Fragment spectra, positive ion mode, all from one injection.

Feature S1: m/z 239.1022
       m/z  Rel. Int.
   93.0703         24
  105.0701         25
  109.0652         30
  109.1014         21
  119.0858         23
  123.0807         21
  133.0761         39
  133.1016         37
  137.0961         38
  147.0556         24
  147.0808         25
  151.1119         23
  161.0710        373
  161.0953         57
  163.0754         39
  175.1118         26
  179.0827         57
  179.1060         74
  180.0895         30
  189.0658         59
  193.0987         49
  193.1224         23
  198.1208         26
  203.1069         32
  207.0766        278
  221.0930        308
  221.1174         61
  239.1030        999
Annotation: Ion formula C11H15N2O4+; adduct and structure open. (p = 1.00). Retention 5.5 min.
Peak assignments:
239.1030 = precursor
221.0930 = C11H13N2O3+ loss of H2O
207.0766 = C10H11N2O3+ loss of CH4O
193.0987 = C10H13N2O2+ loss of CH2O2
189.0658 = C10H9N2O2+ loss of CH6O2
179.0827 = C9H11N2O2+ loss of C2H4O2
161.0710 = C9H9N2O+ loss of C2H6O3
151.1119 = C10H15O+ loss of CN2O3
147.0808 = C10H11O+ loss of CH4N2O3
147.0556 = C8H7N2O+ loss of C3H8O3
137.0961 = C9H13O+
133.0761 = C8H9N2+
123.0807 = C8H11O+
119.0858 = C9H11+
109.1014 = C8H13+
109.0652 = C7H9O+
105.0701 = C8H9+
93.0703 = C7H9+

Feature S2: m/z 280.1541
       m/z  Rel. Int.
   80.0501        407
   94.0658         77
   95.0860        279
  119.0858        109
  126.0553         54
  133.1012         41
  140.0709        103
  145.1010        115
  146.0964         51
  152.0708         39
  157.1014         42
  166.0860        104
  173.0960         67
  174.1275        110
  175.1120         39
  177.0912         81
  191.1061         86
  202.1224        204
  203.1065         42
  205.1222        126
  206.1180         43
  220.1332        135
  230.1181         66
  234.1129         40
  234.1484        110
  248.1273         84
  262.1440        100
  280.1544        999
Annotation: Ion formula C15H22NO4+; adduct and structure open. (p = 0.98). Retention 5.4 min.
Peak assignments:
280.1544 = precursor
262.1440 = C15H20NO3+ loss of H2O
234.1129 = C13H16NO3+ loss of C2H6O
230.1181 = C14H16NO2+ loss of CH6O2
220.1332 = C13H18NO2+ loss of C2H4O2
206.1180 = C12H16NO2+ loss of C3H6O2
205.1222 = C13H17O2+ loss of C2H5NO2
203.1065 = C13H15O2+ loss of C2H7NO2
202.1224 = C13H16NO+ loss of C2H6O3
177.0912 = C11H13O2+
175.1120 = C12H15O+
174.1275 = C12H16N+
173.0960 = C12H13O+
166.0860 = C9H12NO2+
157.1014 = C12H13+
152.0708 = C8H10NO2+
146.0964 = C10H12N+
140.0709 = C7H10NO2+
126.0553 = C6H8NO2+
119.0858 = C9H11+
95.0860 = C7H11+
94.0658 = C6H8N+
80.0501 = C5H6N+

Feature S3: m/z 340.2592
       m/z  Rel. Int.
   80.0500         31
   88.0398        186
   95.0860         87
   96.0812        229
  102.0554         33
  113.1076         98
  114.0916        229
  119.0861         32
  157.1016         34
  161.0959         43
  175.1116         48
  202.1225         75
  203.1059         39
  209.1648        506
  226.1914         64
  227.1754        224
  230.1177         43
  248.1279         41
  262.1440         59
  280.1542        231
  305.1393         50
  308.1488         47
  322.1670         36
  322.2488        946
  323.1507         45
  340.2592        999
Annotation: Likely formula C18H33N3O3 ([M+H]+, ion C18H34N3O3+). (p = 0.77). Retention 5.0 min.
Peak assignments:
340.2592 = precursor
322.2488 = C18H32N3O2+ loss of H2O
227.1754 = C12H23N2O2+
226.1914 = C12H24N3O+
209.1648 = C12H21N2O+
175.1116 = C12H15O+
161.0959 = C11H13O+
114.0916 = C6H12NO+
113.1076 = C6H13N2+
96.0812 = C6H10N+
95.0860 = C7H11+
88.0398 = C3H6NO2+
Chance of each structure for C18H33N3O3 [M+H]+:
O=C1CCCCCNC(=O)CCCCCNC(=O)CCCCCN1: 0.22
not listed: 0.78

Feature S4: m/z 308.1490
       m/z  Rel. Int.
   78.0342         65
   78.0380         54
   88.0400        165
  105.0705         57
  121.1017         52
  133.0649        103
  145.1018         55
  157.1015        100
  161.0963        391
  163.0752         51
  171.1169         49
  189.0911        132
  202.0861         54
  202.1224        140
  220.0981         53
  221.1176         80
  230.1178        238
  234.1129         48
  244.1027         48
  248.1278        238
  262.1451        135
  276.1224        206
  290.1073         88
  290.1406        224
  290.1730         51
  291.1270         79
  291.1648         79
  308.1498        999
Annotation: Ion formula C16H22NO5+; adduct and structure open. Likely class: Carboxylic acids and derivatives. (p = 0.98). Retention 5.7 min.
Peak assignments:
308.1498 = precursor
290.1406 = C16H20NO4+ loss of H2O
262.1451 = C15H20NO3+ loss of CH2O2
234.1129 = C13H16NO3+ loss of C3H6O2
230.1178 = C14H16NO2+ loss of C2H6O3
221.1176 = C13H17O3+ loss of C3H5NO2
220.0981 = C12H14NO3+ loss of C4H8O2
202.1224 = C13H16NO+
202.0861 = C12H12NO2+
189.0911 = C12H13O2+
171.1169 = C13H15+
163.0752 = C10H11O2+
161.0963 = C11H13O+
157.1015 = C12H13+
133.0649 = C9H9O+
105.0705 = C8H9+
88.0400 = C3H6NO2+
78.0342 = C5H4N+

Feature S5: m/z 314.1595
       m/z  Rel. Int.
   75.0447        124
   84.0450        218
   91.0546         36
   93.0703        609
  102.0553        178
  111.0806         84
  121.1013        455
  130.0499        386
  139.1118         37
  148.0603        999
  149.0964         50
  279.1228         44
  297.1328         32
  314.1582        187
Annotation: [M+H]+ of C15H23NO6; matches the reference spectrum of CC(=CCNC(CCC(=O)O)C(=O)O)CCC=C(C)C(=O)O. Retention 4.9 min.
Peak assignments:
314.1582 = precursor
149.0964 = C10H13O+
148.0603 = C5H10NO4+ from *NC(CCC(=O)O)C(=O)O
139.1118 = C9H15O+
130.0499 = C5H8NO3+
111.0806 = C7H11O+
102.0553 = C4H8NO2+
93.0703 = C7H9+
91.0546 = C7H7+
84.0450 = C4H6NO+
75.0447 = C3H7O2+

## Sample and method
Source given for the study: environmental samples
Instrument: Q Exactive
Study design: Surface seawater dissolved organic matter extracts from the California Current Ecosystem were analysed by native electrospray mass spectrometry. Extracts were measured with and without addition of a metal mix to study metal-binding functional metabolomics.
Preparation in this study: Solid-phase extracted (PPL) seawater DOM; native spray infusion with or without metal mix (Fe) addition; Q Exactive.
Sample: setting: California Current Ecosystem surface seawater; treatment: metal mix added; material: surface seawater DOM (PPL extract); method: native electrospray, Q Exactive
Project: CCE 2017 Functional Metabolomics II (Native Spray - Metal Addition)
Tags: DOM, Native ESI, Functional Metabolomics
